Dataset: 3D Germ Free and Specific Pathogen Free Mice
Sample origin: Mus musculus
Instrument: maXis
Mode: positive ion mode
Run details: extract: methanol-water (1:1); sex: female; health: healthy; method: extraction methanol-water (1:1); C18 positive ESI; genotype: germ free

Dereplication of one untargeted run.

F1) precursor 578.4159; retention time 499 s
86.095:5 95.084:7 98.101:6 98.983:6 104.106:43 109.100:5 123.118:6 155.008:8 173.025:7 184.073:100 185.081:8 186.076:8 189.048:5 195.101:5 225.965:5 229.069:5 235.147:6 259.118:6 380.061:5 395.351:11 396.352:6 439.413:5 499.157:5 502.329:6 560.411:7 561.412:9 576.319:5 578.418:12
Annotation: LPC 22:1, C30H60NO7P, [M+H]+; lysophosphatidylcholine by its class-specific fragments.
Annotated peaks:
- 104.106 C5H14NO+
- 184.073 C5H15NO4P+
- 185.081 C9H13O4+
- 195.101 C11H15O3+
- 395.351 C25H47O3+
- 439.413 C28H55O3+
- 560.411 C30H59NO6P+ (H2O lost)
- 578.418 C30H61NO7P+ precursor

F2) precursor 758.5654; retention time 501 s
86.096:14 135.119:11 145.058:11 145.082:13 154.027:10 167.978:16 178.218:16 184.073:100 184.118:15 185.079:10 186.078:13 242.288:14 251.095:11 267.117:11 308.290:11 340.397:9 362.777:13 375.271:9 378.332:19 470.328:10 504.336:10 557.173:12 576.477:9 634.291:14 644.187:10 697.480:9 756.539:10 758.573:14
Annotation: Level 3: PC 34:2 | C42H80NO8P | [M+H]+.
Annotated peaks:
- 86.096 C5H12N+
- 154.027 C3H9NO4P+
- 184.073 C5H15NO4P+
- 251.095 C16H13NO2+•
- 267.117 C21H15+
- 758.573 C42H81NO8P+ precursor

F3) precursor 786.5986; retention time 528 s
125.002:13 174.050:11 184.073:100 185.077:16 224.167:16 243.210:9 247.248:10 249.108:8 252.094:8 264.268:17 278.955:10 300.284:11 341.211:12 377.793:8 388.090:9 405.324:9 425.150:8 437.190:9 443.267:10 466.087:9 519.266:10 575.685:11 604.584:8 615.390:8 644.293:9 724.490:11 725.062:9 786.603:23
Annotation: Lipid: PC 36:2 (C44H84NO8P, [M+H]+).
Annotated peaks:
- 184.073 C5H15NO4P+
- 243.210 C18H27+
- 264.268 C18H34N+
- 341.211 C22H29O3+
- 604.584 C43H74N+
- 786.603 C44H85NO8P+ precursor

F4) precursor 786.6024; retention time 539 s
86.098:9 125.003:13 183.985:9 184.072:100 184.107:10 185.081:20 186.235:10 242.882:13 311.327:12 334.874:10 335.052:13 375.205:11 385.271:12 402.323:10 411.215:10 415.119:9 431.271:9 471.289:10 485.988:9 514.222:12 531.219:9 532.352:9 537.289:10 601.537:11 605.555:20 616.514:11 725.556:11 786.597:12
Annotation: Fragments are those of a phosphatidylcholine. Mass fits PC 36:2, C44H84NO8P, as [M+H]+.
Annotated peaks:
- 184.072 C9H12O4+•
- 185.081 C9H13O4+
- 375.205 C21H29NO5+•
- 385.271 C18H42O6P+
- 402.323 C22H44NO5+
- 471.289 C25H44O6P+
- 605.555 C42H71NO+•
- 786.597 C44H85NO8P+ precursor

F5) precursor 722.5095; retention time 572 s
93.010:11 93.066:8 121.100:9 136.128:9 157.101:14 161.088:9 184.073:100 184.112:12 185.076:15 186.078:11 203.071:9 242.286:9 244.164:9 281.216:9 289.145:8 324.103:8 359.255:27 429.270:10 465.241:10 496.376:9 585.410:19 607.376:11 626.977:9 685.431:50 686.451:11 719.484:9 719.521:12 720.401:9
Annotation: Ion formula probably C41H73NO7P+. Confidence 0.84.
Annotated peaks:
- 121.100 C9H13+
- 157.101 C12H13+
- 184.073 C5H15NO4P+
- 184.112 C13H14N+
- 203.071 C12H11O3+
- 289.145 C17H21O4+
- 465.241 C25H38O6P+
- 607.376 C34H56O7P+

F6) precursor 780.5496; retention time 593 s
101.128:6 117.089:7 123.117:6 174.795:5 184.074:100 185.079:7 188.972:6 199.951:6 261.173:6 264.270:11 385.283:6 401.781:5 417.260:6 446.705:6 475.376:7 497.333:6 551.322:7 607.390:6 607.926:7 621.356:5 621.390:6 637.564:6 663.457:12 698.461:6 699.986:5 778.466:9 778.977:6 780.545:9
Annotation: PC 36:5, C44H78NO8P, [M+H]+; phosphatidylcholine by its class-specific fragments.
Annotated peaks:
- 123.117 C9H15+
- 184.074 C5H15NO4P+
- 264.270 C18H34N+
- 475.376 C30H51O4+
- 621.390 C35H58O7P+
- 663.457 C42H64O4P+
- 780.545 C44H79NO8P+ precursor

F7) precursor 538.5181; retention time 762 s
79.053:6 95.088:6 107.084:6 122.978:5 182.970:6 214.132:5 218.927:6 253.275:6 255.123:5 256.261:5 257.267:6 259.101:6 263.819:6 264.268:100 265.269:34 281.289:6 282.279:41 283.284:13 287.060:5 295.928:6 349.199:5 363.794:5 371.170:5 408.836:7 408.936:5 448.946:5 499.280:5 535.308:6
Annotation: Head-group and chain ions give ceramide: Cer 18:1;O2/16:0, C34H67NO3, [M+H]+. Double-bond positions are not determined.
Annotated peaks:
- 264.268 C18H34N+
- 282.279 C18H36NO+
